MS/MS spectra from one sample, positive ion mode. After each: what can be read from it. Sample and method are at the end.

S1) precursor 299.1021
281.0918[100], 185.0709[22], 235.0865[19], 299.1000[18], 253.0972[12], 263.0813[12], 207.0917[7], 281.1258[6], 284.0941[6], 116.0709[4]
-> C16H15N2O4+; most likely C16H14N2O4 as [M+H]+. No structure assigned. Confidence 0.92. tR 544 s.
Peaks:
- 299.1000 C16H15N2O4+ (precursor)
- 281.0918 C16H13N2O3+
- 263.0813 C16H11N2O2+
- 253.0972 C15H13N2O2+
- 235.0865 C15H11N2O+
- 207.0917 C14H11N2+
- 185.0709 C11H9N2O+

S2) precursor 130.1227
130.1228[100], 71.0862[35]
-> Composition C7H16NO+; not identified further. Confidence 0.99. tR 541 s.
Peaks:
- 130.1228 C7H16NO+ (precursor)
- 71.0862 C5H11+

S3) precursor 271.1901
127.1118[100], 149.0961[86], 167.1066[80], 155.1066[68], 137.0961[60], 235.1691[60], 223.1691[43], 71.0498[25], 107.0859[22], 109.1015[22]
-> C15H27O4+; most likely C15H26O4 as [M+H]+. No structure assigned. Confidence 0.82. tR 537 s.
Peaks:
- 235.1691 C15H23O2+
- 223.1691 C14H23O2+
- 167.1066 C10H15O2+
- 155.1066 C9H15O2+
- 149.0961 C10H13O+
- 137.0961 C9H13O+
- 127.1118 C8H15O+
- 109.1015 C8H13+
- 107.0859 C8H11+
- 71.0498 C4H7O+

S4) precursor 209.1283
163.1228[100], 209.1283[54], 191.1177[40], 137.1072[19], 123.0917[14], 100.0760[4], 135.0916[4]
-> Composition C11H17N2O2+; not identified further. Confidence 0.99. tR 538 s.
Peaks:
- 209.1283 C11H17N2O2+ (precursor)
- 191.1177 C11H15N2O+
- 163.1228 C10H15N2+
- 137.1072 C8H13N2+
- 135.0916 C8H11N2+
- 123.0917 C7H11N2+
- 100.0760 C5H10NO+

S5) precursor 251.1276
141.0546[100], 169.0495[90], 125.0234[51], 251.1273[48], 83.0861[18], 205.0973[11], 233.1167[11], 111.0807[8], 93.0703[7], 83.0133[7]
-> C14H19O4+; most likely C14H18O4 as [M+H]+. No structure assigned. Confidence 0.70. tR 542 s.
Peaks:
- 251.1273 C14H19O4+ (precursor)
- 233.1167 C14H17O3+
- 169.0495 C8H9O4+
- 141.0546 C7H9O3+
- 125.0234 C6H5O3+
- 111.0807 C7H11O+
- 93.0703 C7H9+
- 83.0861 C6H11+
- 83.0133 C4H3O2+

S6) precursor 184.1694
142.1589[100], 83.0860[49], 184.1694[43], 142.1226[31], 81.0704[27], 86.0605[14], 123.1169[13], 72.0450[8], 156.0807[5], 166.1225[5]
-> Composition C11H22NO+; not identified further. May be an in-source fragment. Confidence 1.00. tR 538 s.
Peaks:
- 184.1694 C11H22NO+ (precursor)
- 142.1589 C9H20N+
- 142.1226 C8H16NO+
- 123.1169 C9H15+
- 86.0605 C4H8NO+
- 83.0860 C6H11+
- 81.0704 C6H9+
- 72.0450 C3H6NO+

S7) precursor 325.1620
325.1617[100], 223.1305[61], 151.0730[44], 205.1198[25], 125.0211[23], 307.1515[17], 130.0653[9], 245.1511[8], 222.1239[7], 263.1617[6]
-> C15H26NaO6+; most likely C15H26O6 as [M+Na]+. No structure assigned. Confidence 0.95. tR 542 s.
Peaks:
- 325.1617 C15H26NaO6+ (precursor)
- 307.1515 C15H24NaO5+
- 263.1617 C14H24NaO3+
- 245.1511 C14H22NaO2+
- 223.1305 C11H20NaO3+
- 205.1198 C11H18NaO2+
- 151.0730 C7H12NaO2+
- 125.0211 C4H6NaO3+

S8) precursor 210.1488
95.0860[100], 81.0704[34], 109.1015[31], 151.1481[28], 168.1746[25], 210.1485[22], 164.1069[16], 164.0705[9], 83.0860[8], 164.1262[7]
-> Composition C12H20NO2+; not identified further. Confidence 1.00. tR 543 s.
Peaks:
- 210.1485 C12H20NO2+ (precursor)
- 164.1069 C10H14NO+
- 151.1481 C11H19+
- 109.1015 C8H13+
- 95.0860 C7H11+
- 83.0860 C6H11+
- 81.0704 C6H9+

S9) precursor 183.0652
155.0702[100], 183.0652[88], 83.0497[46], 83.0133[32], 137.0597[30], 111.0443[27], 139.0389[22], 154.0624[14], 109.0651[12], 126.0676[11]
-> C9H11O4+; most likely C9H10O4 as [M+H]+. No structure assigned. Confidence 0.96. tR 551 s.
Peaks:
- 183.0652 C9H11O4+ (precursor)
- 155.0702 C8H11O3+
- 154.0624 C8H10O3+•
- 139.0389 C7H7O3+
- 137.0597 C8H9O2+
- 111.0443 C6H7O2+
- 109.0651 C7H9O+
- 83.0497 C5H7O+
- 83.0133 C4H3O2+

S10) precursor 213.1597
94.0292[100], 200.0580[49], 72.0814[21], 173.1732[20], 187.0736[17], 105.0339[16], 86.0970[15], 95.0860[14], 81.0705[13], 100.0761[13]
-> Composition C11H21N2O2+; not identified further. Confidence 0.95. tR 542 s.
Peaks:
- 105.0339 C7H5O+
- 100.0761 C5H10NO+
- 95.0860 C7H11+
- 94.0292 C5H4NO+
- 86.0970 C5H12N+
- 81.0705 C6H9+
- 72.0814 C4H10N+

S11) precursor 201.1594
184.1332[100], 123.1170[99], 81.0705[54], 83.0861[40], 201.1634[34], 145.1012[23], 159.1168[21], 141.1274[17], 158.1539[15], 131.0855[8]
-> C10H21N2O2+; most likely C10H20N2O2 as [M+H]+. No structure assigned. Confidence 0.85. tR 537 s.
Possible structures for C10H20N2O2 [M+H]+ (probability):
- 8-oxononylurea, CC(=O)CCCCCCCNC(N)=O 0.42
- none of these 0.58
Peaks:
- 184.1332 C10H18NO2+
- 158.1539 C9H20NO+
- 141.1274 C9H17O+
- 123.1170 C9H15+
- 83.0861 C6H11+
- 81.0705 C6H9+

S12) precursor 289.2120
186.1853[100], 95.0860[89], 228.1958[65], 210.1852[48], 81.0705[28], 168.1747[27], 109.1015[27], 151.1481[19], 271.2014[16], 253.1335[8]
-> Ion formula probably C14H29N2O4+. Confidence 0.79. tR 542 s.
Peaks:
- 271.2014 C14H27N2O3+
- 228.1958 C13H26NO2+
- 210.1852 C13H24NO+
- 186.1853 C11H24NO+
- 168.1747 C11H22N+
- 151.1481 C11H19+
- 109.1015 C8H13+
- 95.0860 C7H11+
- 81.0705 C6H9+

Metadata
Organism: Streptomyces scabies
MS platform: Q Exactive
Medium: MYM
Extract: methanol
Genotype: wild type
Dataset: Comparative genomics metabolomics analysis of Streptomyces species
